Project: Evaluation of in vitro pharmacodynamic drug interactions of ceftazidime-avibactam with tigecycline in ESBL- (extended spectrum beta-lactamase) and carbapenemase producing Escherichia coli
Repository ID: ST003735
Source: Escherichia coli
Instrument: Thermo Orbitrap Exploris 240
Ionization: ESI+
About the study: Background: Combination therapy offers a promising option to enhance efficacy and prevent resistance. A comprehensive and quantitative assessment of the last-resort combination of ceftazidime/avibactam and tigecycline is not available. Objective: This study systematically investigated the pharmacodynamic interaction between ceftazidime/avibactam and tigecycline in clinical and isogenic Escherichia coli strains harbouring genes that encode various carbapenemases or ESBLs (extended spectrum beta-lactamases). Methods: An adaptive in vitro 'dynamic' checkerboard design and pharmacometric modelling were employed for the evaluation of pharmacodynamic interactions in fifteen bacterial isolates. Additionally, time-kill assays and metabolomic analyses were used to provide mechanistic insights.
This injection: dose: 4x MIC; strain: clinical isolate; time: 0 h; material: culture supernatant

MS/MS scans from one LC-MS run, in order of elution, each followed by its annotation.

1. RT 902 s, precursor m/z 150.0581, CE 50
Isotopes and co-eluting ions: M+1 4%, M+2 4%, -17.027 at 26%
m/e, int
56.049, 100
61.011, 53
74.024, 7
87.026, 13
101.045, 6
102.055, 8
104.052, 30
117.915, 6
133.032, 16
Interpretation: Level 2: Methionine | C5H11NO2S | [M+H]+ | CSCCC(N)C(=O)O.
Fragment ions: 56.049 C3H6N+ (loss of C2H6O2S); 61.011 C2H5S+ (loss of C3H7NO2); 74.024 C2H4NO2+ (loss of C3H8S); 87.026 C4H7S+ (loss of CH5NO2); 102.055 C4H8NO2+ (loss of CH4S); 104.052 C4H10NS+ (loss of CH2O2); 133.032 C5H9O2S+ (loss of NH3)

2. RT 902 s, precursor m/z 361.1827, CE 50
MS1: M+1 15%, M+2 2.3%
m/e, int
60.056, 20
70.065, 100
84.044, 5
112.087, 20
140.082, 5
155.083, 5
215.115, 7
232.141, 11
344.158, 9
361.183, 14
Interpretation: C13H25N6O6+; most likely C13H24N6O6 as [M+H]+. No structure assigned. Estimated probability 0.98.
Fragment ions: 70.065 C4H8N+; 84.044 C4H6NO+; 112.087 C5H10N3+; 140.082 C6H10N3O+; 361.183 precursor
Structure candidates for C13H24N6O6 [M+H]+, most likely first: Arg-Gly-Glu, NC(N)=NCCCC(N)C(=O)NCC(=O)NC(CCC(=O)O)C(=O)O, p=0.49; none of these, p=0.51

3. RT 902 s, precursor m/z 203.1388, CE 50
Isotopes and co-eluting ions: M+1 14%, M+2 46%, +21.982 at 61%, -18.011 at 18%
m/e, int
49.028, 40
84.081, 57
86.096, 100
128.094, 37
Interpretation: Composition C9H19N2O3+; not identified further. Estimated probability 0.94.
Fragment ions: 49.028 CH5O2+ (loss of C8H14N2O); 84.081 C5H10N+ (loss of C4H9NO3); 86.096 C5H12N+ (loss of C4H7NO3)
Structure candidates for C9H18N2O3 [M+H]+, most likely first: Leu-ala, CC(C)CC(N)C(=O)NC(C)C(=O)O, p=0.13; H-ile-ala-oh, CCC(C)C(N)C(=O)NC(C)C(=O)O, p=0.03; none of these, p=0.84

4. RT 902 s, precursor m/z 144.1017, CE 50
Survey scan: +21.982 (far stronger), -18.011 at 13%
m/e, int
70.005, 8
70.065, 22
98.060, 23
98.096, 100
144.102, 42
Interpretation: Composition C7H14NO2+; not identified further. Class: Carboxylic acids and derivatives. Estimated probability 1.00.
Fragment ions: 70.065 C4H8N+ (loss of C3H6O2); 98.060 C5H8NO+ (loss of C2H6O); 98.096 C6H12N+ (loss of CH2O2); 144.102 precursor

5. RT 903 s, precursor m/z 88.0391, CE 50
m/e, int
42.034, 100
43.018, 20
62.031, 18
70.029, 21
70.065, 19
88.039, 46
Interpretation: C3H6NO2+; most likely C3H5NO2 as [M+H]+. No structure assigned. Estimated probability 0.93.
Fragment ions: 42.034 C2H4N+ (loss of CH2O2); 43.018 C2H3O+ (loss of CH3NO); 70.029 C3H4NO+ (loss of H2O); 88.039 precursor
Structure candidates for C3H5NO2 [M+H]+, most likely first: Dehydroalanine, C=C(N)C(=O)O, p=0.26; aziridine-2-carboxylic acid, O=C(O)C1CN1, p=0.07; none of these, p=0.67

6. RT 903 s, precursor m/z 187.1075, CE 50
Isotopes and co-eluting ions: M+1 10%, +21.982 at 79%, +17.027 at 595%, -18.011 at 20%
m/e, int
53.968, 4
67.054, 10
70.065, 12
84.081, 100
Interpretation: Composition C8H15N2O3+; not identified further. Class: Carboxylic acids and derivatives. Estimated probability 0.99.
Fragment ions: 67.054 C5H7+ (loss of C3H8N2O3); 70.065 C4H8N+ (loss of C4H7NO3); 84.081 C5H10N+ (loss of C3H5NO3)

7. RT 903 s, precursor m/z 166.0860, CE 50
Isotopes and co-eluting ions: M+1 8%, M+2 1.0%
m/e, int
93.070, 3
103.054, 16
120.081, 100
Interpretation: [M+H]+, C9H11NO2, NC(Cc1ccccc1)C(=O)O, Phenylalanine [level 2] Isomers are not excluded.
Fragment ions: 93.070 C7H9+ (loss of C2H3NO2); 103.054 C8H7+ (loss of CH5NO2); 120.081 C8H10N+ (loss of CH2O2)

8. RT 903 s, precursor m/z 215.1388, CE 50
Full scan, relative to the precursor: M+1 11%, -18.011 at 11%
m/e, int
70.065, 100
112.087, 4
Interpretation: C10H19N2O3+; most likely C10H18N2O3 as [M+H]+. No structure assigned. Estimated probability 0.99.
Fragment ions: 70.065 C4H8N+ (loss of C6H11NO3)
Structure candidates for C10H18N2O3 [M+H]+, most likely first: H-Pro-Val-OH, CC(C)C(NC(=O)C1CCCN1)C(=O)O, p=0.15; none of these, p=0.85

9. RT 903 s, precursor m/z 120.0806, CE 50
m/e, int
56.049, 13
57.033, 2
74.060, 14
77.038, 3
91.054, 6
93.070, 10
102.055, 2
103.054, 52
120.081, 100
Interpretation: Composition C8H10N+; not identified further. May be an in-source fragment. Estimated probability 1.00.
Fragment ions: 56.049 C3H6N+ (loss of C5H4); 77.038 C6H5+ (loss of C2H5N); 91.054 C7H7+ (loss of CH3N); 93.070 C7H9+ (loss of HCN); 103.054 C8H7+ (loss of NH3); 120.081 precursor

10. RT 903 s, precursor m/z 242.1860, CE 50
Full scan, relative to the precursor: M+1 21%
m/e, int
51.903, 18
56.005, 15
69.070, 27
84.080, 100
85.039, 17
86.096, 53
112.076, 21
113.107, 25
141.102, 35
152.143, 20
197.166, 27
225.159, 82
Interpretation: C12H24N3O2+; most likely C12H23N3O2 as [M+H]+. No structure assigned. Estimated probability 0.74.
Fragment ions: 69.070 C5H9+ (loss of C7H15N3O2); 84.080 C5H10N+ (loss of C7H14N2O2); 85.039 C3H5N2O+ (loss of C9H19NO); 86.096 C5H12N+ (loss of C7H12N2O2); 112.076 C6H10NO+ (loss of C6H14N2O); 113.107 C6H13N2+ (loss of C6H11NO2); 141.102 C7H13N2O+ (loss of C5H11NO); 152.143 C10H18N+ (loss of C2H6N2O2); 225.159 C12H21N2O2+ (loss of NH3)
Structure candidates for C12H23N3O2 [M+H]+, most likely first: 3-(4-aminobutyl)-6-(2-methylpropyl)piperazine-2,5-dione, CC(C)CC1NC(=O)C(CCCCN)NC1=O, p=0.34; 3-(4-aminobutyl)-6-[(2S)-butan-2-yl]piperazine-2,5-dione, CCC(C)C1NC(=O)C(CCCCN)NC1=O (in silico), p=0.12; none of these, p=0.54

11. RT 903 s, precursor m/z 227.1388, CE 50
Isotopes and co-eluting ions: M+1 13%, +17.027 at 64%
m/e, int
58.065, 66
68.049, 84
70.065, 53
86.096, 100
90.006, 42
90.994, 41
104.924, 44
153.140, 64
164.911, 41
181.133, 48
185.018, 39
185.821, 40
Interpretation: Composition C11H19N2O3+; not identified further. Estimated probability 0.98.
Fragment ions: 58.065 C3H8N+ (loss of C8H11NO3); 68.049 C4H6N+ (loss of C7H13NO3); 70.065 C4H8N+ (loss of C7H11NO3); 86.096 C5H12N+ (loss of C6H7NO3); 181.133 C10H17N2O+ (loss of CH2O2)
Structure candidates for C11H18N2O3 [M+H]+, most likely first: CC(C)CC1NC(=O)C2C(O)CCN2C1=O, p=0.14; CCC(C)C1NC(=O)C2C(O)CCN2C1=O, p=0.08; cyclo(L-Leu-L-4-Hyp), CC(C)CC1NC(=O)C2CC(O)CN2C1=O, p=0.07; CC(C)CC1N=C(O)C2CCC(O)N2C1=O, p=0.06; CCC(C)C1NC(=O)C2CCC(O)N2C1=O, p=0.05; none of these, p=0.60

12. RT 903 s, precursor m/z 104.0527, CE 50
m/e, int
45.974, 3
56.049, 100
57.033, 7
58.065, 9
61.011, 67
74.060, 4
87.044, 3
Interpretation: Composition C4H10NS+; not identified further. May be an in-source fragment. Estimated probability 1.00.
Fragment ions: 56.049 C3H6N+ (loss of CH4S); 58.065 C3H8N+ (loss of CH2S); 61.011 C2H5S+ (loss of C2H5N)

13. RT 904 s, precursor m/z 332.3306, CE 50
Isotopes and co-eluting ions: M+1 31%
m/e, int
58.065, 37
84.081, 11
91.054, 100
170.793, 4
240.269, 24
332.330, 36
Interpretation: Composition C23H42N+; not identified further. Estimated probability 1.00.
Fragment ions: 58.065 C3H8N+; 84.081 C5H10N+; 91.054 C7H7+; 240.269 C16H34N+ (loss of C7H8); 332.330 precursor

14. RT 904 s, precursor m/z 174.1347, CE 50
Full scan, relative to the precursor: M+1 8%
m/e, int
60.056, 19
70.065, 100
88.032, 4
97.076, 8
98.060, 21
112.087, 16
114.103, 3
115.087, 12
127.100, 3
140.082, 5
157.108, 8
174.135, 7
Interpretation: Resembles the [M+H]+ spectrum of Arginine (N=C(N)NCCCC(N)C(=O)O, m/z 175.1190); the precursor differs by +HN -O. So [M+H]+ of C6H15N5O. The scaffold is a hypothesis.
Fragment ions: 70.065 C4H8N+ (loss of C2H8N4O); 97.076 C5H9N2+ (loss of CH7N3O); 112.087 C5H10N3+ (loss of CH6N2O); 114.103 C5H12N3+ (loss of CH4N2O); 115.087 C5H11N2O+ (loss of CH5N3); 157.108 C6H13N4O+ (loss of NH3); 174.135 precursor

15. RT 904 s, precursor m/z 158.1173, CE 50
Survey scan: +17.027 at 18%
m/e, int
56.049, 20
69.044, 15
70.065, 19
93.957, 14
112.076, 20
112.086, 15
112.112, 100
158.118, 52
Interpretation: C8H16NO2+; most likely C8H15NO2 as [M+H]+. No structure assigned. Class: Carboxylic acids and derivatives. Estimated probability 0.96.
Fragment ions: 56.049 C3H6N+ (loss of C5H10O2); 70.065 C4H8N+ (loss of C4H8O2); 112.076 C6H10NO+ (loss of C2H6O); 112.112 C7H14N+ (loss of CH2O2); 158.118 precursor

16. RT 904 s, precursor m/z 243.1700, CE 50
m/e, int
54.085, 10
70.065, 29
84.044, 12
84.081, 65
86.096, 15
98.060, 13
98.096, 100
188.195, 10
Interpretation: Composition C12H23N2O3+; not identified further. Estimated probability 0.96.
Fragment ions: 70.065 C4H8N+ (loss of C8H15NO3); 84.044 C4H6NO+ (loss of C8H17NO2); 84.081 C5H10N+ (loss of C7H13NO3); 86.096 C5H12N+ (loss of C7H11NO3); 98.060 C5H8NO+ (loss of C7H15NO2); 98.096 C6H12N+ (loss of C6H11NO3)

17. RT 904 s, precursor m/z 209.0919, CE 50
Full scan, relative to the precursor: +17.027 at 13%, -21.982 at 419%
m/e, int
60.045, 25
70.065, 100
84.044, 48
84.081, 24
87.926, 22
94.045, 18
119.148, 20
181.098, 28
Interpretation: Composition C10H13N2O3+; not identified further. Estimated probability 0.98.
Fragment ions: 60.045 C2H6NO+ (loss of C8H7NO2); 70.065 C4H8N+ (loss of C6H5NO3); 84.044 C4H6NO+ (loss of C6H7NO2); 84.081 C5H10N+ (loss of C5H3NO3); 181.098 C9H13N2O2+ (loss of CO)
Structure candidates, most likely first: 1,7-diazatricyclo[7.3.0.03,7]dodecane-2,6,8-trione, O=C1C2CCC(=O)N2C(=O)C2CCCN12 as [M+H]+, p=0.24; Cyclo(Pro-Glu), O=C(O)CCC1NC(=O)C2CCCN2C1=O as [M+H-H2O]+, p=0.06; PyroGlu-Pro, O=C1CCC(C(=O)N2CCCC2C(=O)O)N1 as [M+H-H2O]+, p=0.03; none of these, p=0.67

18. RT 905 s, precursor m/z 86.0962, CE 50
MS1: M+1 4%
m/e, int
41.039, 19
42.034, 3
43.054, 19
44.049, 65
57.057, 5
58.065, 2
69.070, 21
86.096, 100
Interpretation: Composition C5H12N+; not identified further. Estimated probability 1.00.
Fragment ions: 41.039 C3H5+ (loss of C2H7N); 42.034 C2H4N+ (loss of C3H8); 43.054 C3H7+ (loss of C2H5N); 44.049 C2H6N+ (loss of C3H6); 69.070 C5H9+ (loss of NH3); 86.096 precursor

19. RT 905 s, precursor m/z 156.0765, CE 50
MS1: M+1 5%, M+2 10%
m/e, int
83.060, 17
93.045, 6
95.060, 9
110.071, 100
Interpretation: C6H9N3O2, seen as [M+H]+; assigned to histidine, NC(Cc1c[nH]cn1)C(=O)O. Estimated probability 0.90.
Fragment ions: 83.060 C4H7N2+ from *Cc1c[nH]cn1; 93.045 C5H5N2+ (loss of CH5NO2); 95.060 C5H7N2+ (loss of CH3NO2); 110.071 C5H8N3+ histidine immonium
Structure candidates for C6H9N3O2 [M+H]+, most likely first: histidine, NC(Cc1c[nH]cn1)C(=O)O, p=0.90; none of these, p=0.10

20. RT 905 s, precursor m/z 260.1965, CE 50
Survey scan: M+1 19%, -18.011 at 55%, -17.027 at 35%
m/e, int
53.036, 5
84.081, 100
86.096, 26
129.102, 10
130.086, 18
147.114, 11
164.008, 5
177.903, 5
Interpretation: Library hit: H-Lys-Leu-OH; C12H25N3O3; [M+H]+; CC(C)CC(NC(=O)C(N)CCCCN)C(=O)O. Could also be Lysyl-Isoleucine (CCC(C)C(NC(=O)C(N)CCCCN)C(=O)O).
Fragment ions: 84.081 C5H10N+ (loss of C7H16N2O3); 86.096 C5H12N+ (loss of C7H14N2O3); 129.102 C6H13N2O+ (loss of C6H13NO2); 130.086 C6H12NO2+ (loss of C6H14N2O); 147.114 C6H15N2O2+ (loss of C6H11NO)
